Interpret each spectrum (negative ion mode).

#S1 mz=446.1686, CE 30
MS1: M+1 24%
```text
- (202.0987,100.00%) = C11H12N3O-
- (225.0517,46.95%) = C9H9N2O5-
- (96.0091,42.90%) = C4H2NO2-
- (145.0620,37.48%) = C5H9N2O3-
- (128.0353,33.11%) = C5H6NO3-
- (428.1565,17.75%) = C20H22N5O6- loss of H2O
- (324.1192,11.62%) = C14H18N3O6-
- (227.1052,7.92%)
- (127.0516,6.96%) = C5H7N2O2-
- (402.1988,5.53%)
- (210.0787,4.86%) = C11H8N5-
- (110.0250,4.29%) = C5H4NO2-
- (84.0455,4.24%) = C4H6NO-
- (416.2055,4.05%)
```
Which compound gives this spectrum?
Likely formula C20H25N5O7 ([M-H]-, ion C20H24N5O7-). Likely class: Polypeptides. Estimated probability 1.00. tR 3.0 min.
Possible structures for C20H25N5O7 [M-H]- (probability): NC(=O)CCC(NC(=O)C(CC(=O)O)NC(=O)C(N)Cc1c[nH]c2ccccc12)C(=O)O: 47%; none of these: 53%

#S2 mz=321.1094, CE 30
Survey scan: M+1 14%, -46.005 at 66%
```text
- (275.1038,100.00%) = C14H15N2O4- loss of CH2O2
- (169.0618,67.97%) = C7H9N2O3-
```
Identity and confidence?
The ion is C15H17N2O6-. Estimated probability 1.00. tR 3.0 min.

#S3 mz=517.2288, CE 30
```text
- (128.0353,100.00%) = C5H6NO3-
- (225.0517,88.23%)
- (499.2138,29.79%)
- (146.0460,22.53%) = C5H8NO4-
- (243.1464,20.10%) = C10H19N4O3-
- (388.1724,16.71%) = C22H24F2NO3-
- (257.0781,14.66%)
- (241.1196,10.95%)
- (239.0674,8.27%)
- (273.1570,7.94%) = C11H21N4O4-
- (225.1348,6.79%)
- (259.1298,6.40%)
- (213.0880,6.23%) = C9H13N2O4-
- (370.1621,4.61%) = C22H22F2NO2-
- (127.0514,4.33%) = C5H7N2O2-
```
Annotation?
Best formula C23H33F3N4O6 as [M-H]-; not identified further. tR 3.0 min.

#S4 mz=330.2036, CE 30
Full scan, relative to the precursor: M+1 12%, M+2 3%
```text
- (286.1772,100.00%) = C13H24N3O4- loss of C2H4O
- (74.0248,68.51%) = C2H4NO2-
- (242.1874,42.33%) = C12H24N3O2- loss of C3H4O3
- (129.1034,22.78%) = C6H13N2O-
- (211.1456,12.63%) = C11H19N2O2-
- (330.2055,7.35%) = C15H28N3O5- (precursor)
- (128.0356,6.02%) = C5H6NO3-
- (268.2029,4.49%) = C14H26N3O2- loss of CH2O3
- (286.1357,4.41%)
- (118.0509,4.31%) = C4H8NO3-
- (88.0403,4.28%) = C3H6NO2-
- (229.1556,4.06%) = C11H21N2O3-
```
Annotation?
Likely formula C15H29N3O5 ([M-H]-, ion C15H28N3O5-). Estimated probability 0.99. tR 3.0 min.

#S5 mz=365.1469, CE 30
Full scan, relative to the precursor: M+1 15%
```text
- (335.1364,100.00%) = C15H19N4O5- loss of CH2O
- (217.0984,69.19%) = C12H13N2O2-
- (186.0562,40.75%) = C11H8NO2-
- (74.0248,18.75%) = C2H4NO2-
- (73.0407,16.98%) = C2H5N2O-
- (131.0462,15.87%) = C4H7N2O3-
- (260.1052,11.72%)
- (329.1841,8.21%)
- (113.0357,7.13%) = C4H5N2O2-
- (111.0200,6.80%) = C4H3N2O2-
- (85.0408,6.71%) = C3H5N2O-
- (365.1467,4.90%) = C16H21N4O6- (precursor)
- (291.1491,4.70%)
- (234.1259,4.28%)
- (160.0767,4.16%) = C10H10NO-
```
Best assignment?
Likely formula C16H22N4O6 ([M-H]-, ion C16H21N4O6-). Likely class: Polypeptides. Estimated probability 0.99. tR 3.0 min.

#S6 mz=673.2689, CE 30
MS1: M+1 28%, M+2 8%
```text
- (673.2675,100.00%) = C27H41N6O14- (precursor)
- (145.0619,99.76%) = C5H9N2O3-
- (544.2262,98.68%) = C22H34N5O11-
- (128.0354,93.85%) = C5H6NO3-
- (655.2583,65.72%) = C27H39N6O13- loss of H2O
- (526.2155,58.54%)
- (350.1356,53.56%) = C16H20N3O6-
- (509.1896,45.41%) = C22H29N4O10-
- (496.2048,44.51%)
- (330.1309,40.99%) = C13H20N3O7-
- (514.2152,34.23%)
- (146.0459,33.11%) = C5H8NO4-
- (196.0614,28.17%) = C9H10NO4-
- (368.1461,27.47%) = C16H22N3O7-
- (643.2584,26.07%) = C26H39N6O13- loss of CH2O
- (527.2001,25.51%) = C22H31N4O11-
- (479.1788,24.85%) = C21H27N4O9-
- (152.0717,23.78%) = C8H10NO2-
- (380.1465,23.71%) = C17H22N3O7-
- (398.1564,22.84%) = C17H24N3O8-
- (625.2476,22.49%) = C26H37N6O12- loss of CH4O2
- (127.0512,22.12%) = C5H7N2O2-
- (342.1306,22.08%) = C14H20N3O7-
- (508.2047,20.26%)
- (429.1992,17.37%) = C18H29N4O8-
- (336.1563,16.41%) = C16H22N3O5-
- (637.2474,14.22%) = C27H37N6O12- loss of 2 H2O
- (256.1306,12.26%) = C11H18N3O4-
- (497.1908,11.80%)
- (243.0623,11.59%) = C9H11N2O6-
- (195.1137,11.33%) = C10H15N2O2-
- (300.1207,10.88%) = C12H18N3O6-
- (171.0777,10.49%) = C7H11N2O3-
- (264.1346,10.06%) = C13H18N3O3-
- (362.1347,9.90%)
- (478.1940,9.48%)
```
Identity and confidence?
Likely formula C27H42N6O14 ([M-H]-, ion C27H41N6O14-). Estimated probability 0.95. tR 3.0 min.

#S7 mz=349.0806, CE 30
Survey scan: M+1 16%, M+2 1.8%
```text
- (125.0357,100.00%) = C5H5N2O2-
- (223.0379,8.09%) = C7H12O6P-
- (205.0271,5.92%) = C7H10O5P-
- (125.0015,5.73%) = C2H6O4P-
- (187.1089,4.52%) = C8H15N2O3-
```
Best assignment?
Likely formula C12H19N2O8P ([M-H]-, ion C12H18N2O8P-). Estimated probability 1.00. tR 3.0 min.
Possible structures for C12H19N2O8P [M-H]- (probability): CCOP(=O)(O)OCC1OC(n2cc(C)c(=O)[nH]c2=O)CC1O (in silico): 10%; COP(=O)(OC)OCC1OC(n2cc(C)c(=O)[nH]c2=O)CC1O (in silico): 6%; none of these: 84%

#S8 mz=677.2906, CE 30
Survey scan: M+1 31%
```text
- (677.2893,100.00%) = C29H41N8O11- (precursor)
- (509.2375,24.83%) = C22H33N6O8-
- (264.0991,10.31%) = C12H14N3O4-
- (489.2101,7.32%)
- (167.0464,4.97%) = C7H7N2O3-
- (321.1575,4.28%)
- (412.1801,4.06%) = C12H26N7O9-
- (187.0720,3.60%) = C7H11N2O4-
- (153.0654,2.70%) = C5H7N5O-•
- (128.0354,2.66%) = C5H6NO3-
- (242.1155,2.60%)
- (602.2538,2.47%)
- (341.1461,2.20%)
- (323.1359,2.16%) = C14H19N4O5-
- (127.0510,2.02%) = C5H7N2O2-
- (74.0250,1.92%) = C2H4NO2-
- (110.0248,1.86%) = C5H4NO2-
- (281.1268,1.63%) = C13H13N8-
- (284.1253,1.58%) = C12H18N3O5-
- (184.0730,1.47%) = C7H10N3O3-
- (143.0824,1.37%) = C6H11N2O2-
- (167.0822,1.31%) = C8H11N2O2-
- (368.1939,1.25%) = C16H26N5O5-
- (224.1035,1.24%) = C10H14N3O3-
- (153.0799,1.19%)
- (633.2975,1.09%)
- (169.0620,1.01%) = C7H9N2O3-
```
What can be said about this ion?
The ion is C29H41N8O11-. Estimated probability 0.98. tR 3.0 min.

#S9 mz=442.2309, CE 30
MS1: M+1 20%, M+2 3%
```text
- (242.1148,100.00%) = C10H16N3O4-
- (243.1178,94.04%)
- (127.0514,81.88%) = C5H7N2O2-
- (128.0354,72.46%) = C5H6NO3-
- (198.1248,60.45%) = C9H16N3O2-
- (224.1042,35.74%) = C10H14N3O3-
- (145.0618,34.35%) = C5H9N2O3-
- (199.1285,31.98%)
- (413.2285,31.88%) = C18H31N5O6-•
- (209.1297,30.49%) = C11H17N2O2-
- (369.2321,29.71%)
- (225.1082,28.71%)
- (210.1334,28.30%)
- (425.2260,23.93%)
- (442.2289,23.05%) = C19H32N5O7- (precursor)
- (279.0978,21.07%) = C13H15N2O5-
- (323.0878,21.07%)
- (169.0984,19.15%) = C8H13N2O2-
- (284.1258,17.93%) = C12H18N3O5-
- (267.1532,17.74%)
- (128.0537,16.94%)
- (297.1639,16.65%)
- (146.0461,14.92%) = C5H8NO4-
- (249.1447,14.04%)
- (158.0934,13.04%) = C6H12N3O2-
- (180.1149,11.96%) = C9H14N3O-
- (314.1367,11.37%)
- (266.1507,11.10%) = C13H20N3O3-
- (248.1411,9.34%) = C13H18N3O2-
- (296.1638,9.11%)
- (311.2086,8.54%) = C15H27N4O3-
- (256.0943,7.60%) = C10H14N3O5-
- (181.1180,7.46%)
- (227.1037,7.13%) = C10H15N2O4-
- (181.0988,6.99%) = C9H13N2O2-
- (146.0653,6.58%)
```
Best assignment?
Likely formula C19H33N5O7 ([M-H]-, ion C19H32N5O7-). Estimated probability 0.98. tR 3.0 min.

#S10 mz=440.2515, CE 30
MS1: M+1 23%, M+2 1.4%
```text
- (114.0197,100.00%) = C4H4NO3-
- (440.2520,96.19%) = C20H34N5O6- (precursor)
- (184.1092,57.23%) = C8H14N3O2-
- (96.0091,56.40%) = C4H2NO2-
- (325.2244,34.57%) = C16H29N4O3-
- (211.1453,31.93%) = C11H19N2O2-
- (210.0884,29.39%) = C9H12N3O3-
- (113.0721,27.88%) = C5H9N2O-
- (228.0991,26.73%) = C9H14N3O4-
- (422.2418,14.73%) = C20H32N5O5- loss of H2O
- (70.0298,11.36%) = C3H4NO-
- (307.2147,9.97%) = C16H27N4O2-
- (131.0463,4.32%) = C4H7N2O3-
```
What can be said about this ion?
The ion is C20H34N5O6-. Estimated probability 1.00. tR 3.0 min.

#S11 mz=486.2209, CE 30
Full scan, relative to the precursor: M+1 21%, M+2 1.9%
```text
- (128.0353,100.00%) = C5H6NO3-
- (357.1778,63.28%) = C15H25N4O6-
- (486.2225,24.78%) = C20H32N5O9- (precursor)
- (187.0724,18.21%) = C7H11N2O4-
- (146.0459,18.08%) = C5H8NO4-
- (110.0247,17.37%) = C5H4NO2-
- (272.1251,16.08%) = C11H18N3O5-
- (300.1563,7.07%) = C13H22N3O5-
- (442.2296,6.11%) = C19H32N5O7- loss of CO2
- (169.0983,5.91%) = C8H13N2O2-
- (130.0511,5.49%) = C5H8NO3-
- (169.0619,5.00%) = C7H9N2O3-
```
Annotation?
The ion is C20H32N5O9-. Estimated probability 1.00. tR 3.0 min.

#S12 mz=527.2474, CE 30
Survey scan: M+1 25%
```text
- (527.2468,100.00%) = C22H35N6O9- (precursor)
- (509.2364,22.07%) = C22H33N6O8- loss of H2O
- (185.0930,9.06%) = C8H13N2O3-
- (452.2151,7.89%) = C20H30N5O7- loss of C2H5NO2
- (166.0873,6.67%) = C9H12NO2-
- (359.1570,5.45%) = C14H23N4O7-
- (128.0353,5.33%) = C5H6NO3-
- (341.1841,5.09%)
- (127.0513,4.96%) = C5H7N2O2-
- (202.0832,4.59%) = C7H12N3O4-
- (242.1145,3.99%) = C10H16N3O4-
- (283.1413,3.94%) = C12H19N4O4-
- (284.1250,3.90%) = C12H18N3O5-
- (353.1460,3.80%) = C15H21N4O6-
- (412.1825,3.80%)
- (184.0727,3.73%) = C7H10N3O3-
- (465.2465,3.10%) = C21H33N6O6- loss of CH2O3
- (368.1938,2.84%) = C16H26N5O5-
- (209.0930,2.76%) = C10H13N2O3-
- (341.1441,2.63%)
- (299.1360,2.38%) = C12H19N4O5-
- (491.2260,2.34%) = C22H31N6O7- loss of 2 H2O
- (185.0587,2.33%) = C8H5N6-
- (266.1144,2.29%) = C12H16N3O4-
- (226.1197,2.22%) = C10H16N3O3-
- (301.1516,2.17%) = C12H21N4O5-
- (88.0404,2.06%) = C3H6NO2-
- (438.1990,1.84%) = C19H28N5O7- loss of C3H7NO2
- (194.0937,1.72%) = C9H12N3O2-
- (408.2242,1.66%)
- (114.0561,1.60%) = C5H8NO2-
- (131.0462,1.51%) = C4H7N2O3-
- (173.0934,1.44%) = C7H13N2O3-
- (210.0760,1.34%)
- (74.0247,1.32%) = C2H4NO2-
- (309.1563,1.19%)
```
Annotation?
Likely formula C22H36N6O9 ([M-H]-, ion C22H35N6O9-). Estimated probability 0.97. tR 3.0 min.

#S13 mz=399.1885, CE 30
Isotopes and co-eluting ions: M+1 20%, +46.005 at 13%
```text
- (399.1886,100.00%) = C17H27N4O7- (precursor)
- (213.1246,54.88%) = C10H17N2O3-
- (381.1790,23.65%) = C17H25N4O6- loss of H2O
- (128.0352,18.27%) = C5H6NO3-
- (270.1457,15.27%) = C12H20N3O4-
- (185.0573,14.29%) = C7H9N2O4-
- (153.0666,13.76%) = C7H9N2O2-
- (116.0718,10.55%) = C5H10NO2-
- (145.0619,9.71%) = C5H9N2O3-
- (183.1148,7.05%) = C9H15N2O2-
- (124.0406,6.37%) = C6H6NO2-
- (141.0664,6.17%) = C6H9N2O2-
- (167.0464,5.49%) = C7H7N2O3-
- (185.0928,4.47%) = C8H13N2O3-
- (337.1893,4.20%)
- (114.0561,4.17%) = C5H8NO2-
- (127.0512,4.09%) = C5H7N2O2-
- (355.2014,3.68%)
- (184.0723,3.48%) = C7H10N3O3-
- (169.1360,3.18%)
- (284.1225,3.17%)
- (240.1335,2.94%)
- (203.0667,2.80%) = C7H11N2O5-
- (144.0776,2.73%) = C5H10N3O2-
- (115.0036,2.55%) = C4H3O4-
- (283.1802,2.46%)
- (226.1584,2.23%)
- (264.1005,2.20%)
```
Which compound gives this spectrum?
The ion is C17H27N4O7-. Estimated probability 1.00. tR 3.0 min.

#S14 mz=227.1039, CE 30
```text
- (227.1047,100.00%) = C10H15N2O4- (precursor)
- (183.1142,70.97%) = C9H15N2O2- loss of CO2
- (167.0826,43.39%) = C8H11N2O2- loss of C2H4O2
- (183.1498,41.52%)
- (155.0827,35.24%) = C7H11N2O2- loss of C3H4O2
- (114.0561,29.41%) = C5H8NO2-
- (130.0874,18.70%) = C6H12NO2- loss of C4H3NO2
- (71.0138,16.89%) = C3H3O2-
- (82.0662,11.99%) = C5H8N-
- (140.1082,9.07%) = C8H14NO- loss of C2HNO3
- (59.0138,8.18%) = C2H3O2-
- (125.0720,7.49%) = C6H9N2O-
- (209.0932,6.98%) = C10H13N2O3- loss of H2O
- (140.0594,5.44%)
- (154.0752,4.59%)
- (84.0821,4.17%) = C5H10N-
- (155.1178,4.13%)
- (181.1341,3.81%)
- (124.0279,3.17%)
- (115.0878,3.15%) = C5H11N2O-
- (112.0772,2.89%) = C6H10NO-
```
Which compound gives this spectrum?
The ion is C10H15N2O4-. Estimated probability 1.00. tR 3.0 min.

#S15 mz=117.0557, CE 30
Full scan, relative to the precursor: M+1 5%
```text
- (117.0557,100.00%) = C5H9O3- (precursor)
- (71.0502,42.97%) = C4H7O- loss of CH2O2
- (73.0295,8.83%) = C3H5O2- loss of C2H4O
```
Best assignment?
The ion is C5H9O3-. Estimated probability 1.00. tR 3.0 min.

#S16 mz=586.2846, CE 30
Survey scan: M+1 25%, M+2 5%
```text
- (542.2579,100.00%) = C22H36N7O9- loss of C2H4O
- (438.1990,20.03%) = C19H28N5O7-
- (421.1726,13.61%) = C19H25N4O7-
- (185.0931,12.50%) = C8H13N2O3-
- (341.1828,11.40%) = C15H25N4O5-
- (586.2837,10.18%) = C24H40N7O10- (precursor)
- (512.2477,9.83%) = C21H34N7O8- loss of C3H6O2
- (524.2478,4.01%) = C22H34N7O8- loss of C2H6O2
```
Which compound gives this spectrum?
Likely formula C24H41N7O10 ([M-H]-, ion C24H40N7O10-). Likely class: Carboxylic acids and derivatives. Estimated probability 0.99. tR 3.0 min.
Possible structures for C24H41N7O10 [M-H]- (probability): CC(NC(=O)C1CCCN1C(=O)C(NC(=O)C(NC(=O)C(CC(N)=O)NC(=O)C(N)CO)C(C)O)C(C)C)C(=O)O (in silico): 12%; none of these: 88%

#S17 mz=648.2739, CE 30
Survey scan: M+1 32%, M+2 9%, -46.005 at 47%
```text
- (486.2205,100.00%) = C20H32N5O9-
- (128.0353,93.36%) = C5H6NO3-
- (558.2418,78.86%) = C23H36N5O11- loss of C3H6O3
- (429.1990,68.02%)
- (357.1778,65.28%) = C15H25N4O6-
- (648.2693,16.15%) = C26H42N5O14- (precursor)
- (300.1565,14.53%) = C13H22N3O5-
- (146.0459,13.10%) = C5H8NO4-
- (316.1150,10.49%) = C12H18N3O7-
- (187.0726,10.19%) = C7H11N2O4-
- (110.0247,9.70%) = C5H4NO2-
- (411.1885,9.63%) = C18H27N4O7-
- (442.2314,6.41%) = C19H32N5O7-
- (272.1251,5.75%) = C11H18N3O5-
- (487.2236,4.64%)
- (588.2499,4.60%)
- (528.2307,4.46%)
- (618.2551,4.44%)
- (441.1974,4.22%) = C18H33O12-
```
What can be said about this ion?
The ion is C26H42N5O14-. Likely class: Carboxylic acids and derivatives. Estimated probability 0.95. tR 3.0 min.

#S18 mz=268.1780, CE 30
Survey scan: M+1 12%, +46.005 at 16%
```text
- (226.1561,100.00%) = C11H20N3O2- loss of CH2N2
- (268.1779,16.33%) = C12H22N5O2- (precursor)
- (251.1515,6.87%) = C12H19N4O2- loss of NH3
- (154.1239,4.64%) = C9H16NO-
```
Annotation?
Likely formula C12H23N5O2 ([M-H]-, ion C12H22N5O2-). Likely class: Carboxylic acids and derivatives. Estimated probability 0.99. tR 3.0 min.
Possible structures for C12H23N5O2 [M-H]- (probability): cyclo(L-Leu-Arg), CC(C)CC1NC(=O)C(CCCNC(=N)N)NC1=O: 10%; 2-[3-(5-acetyl-1-ethyl-3-oxopiperazin-2-yl)propyl]guanidine, CCN1CC(C(C)=O)NC(=O)C1CCCN=C(N)N: 4%; none of these: 86%

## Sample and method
Sample origin: Lacticaseibacillus casei
Acquired on: Thermo Orbitrap Exploris 120
Material: bacterial cells
Time: 2 hours
Genotype: evolved strain
Treatment: hydrogen peroxide oxidative stress
Method: negative ion mode, reversed phase
Dose: 1.5 mM
Medium: MRS
Data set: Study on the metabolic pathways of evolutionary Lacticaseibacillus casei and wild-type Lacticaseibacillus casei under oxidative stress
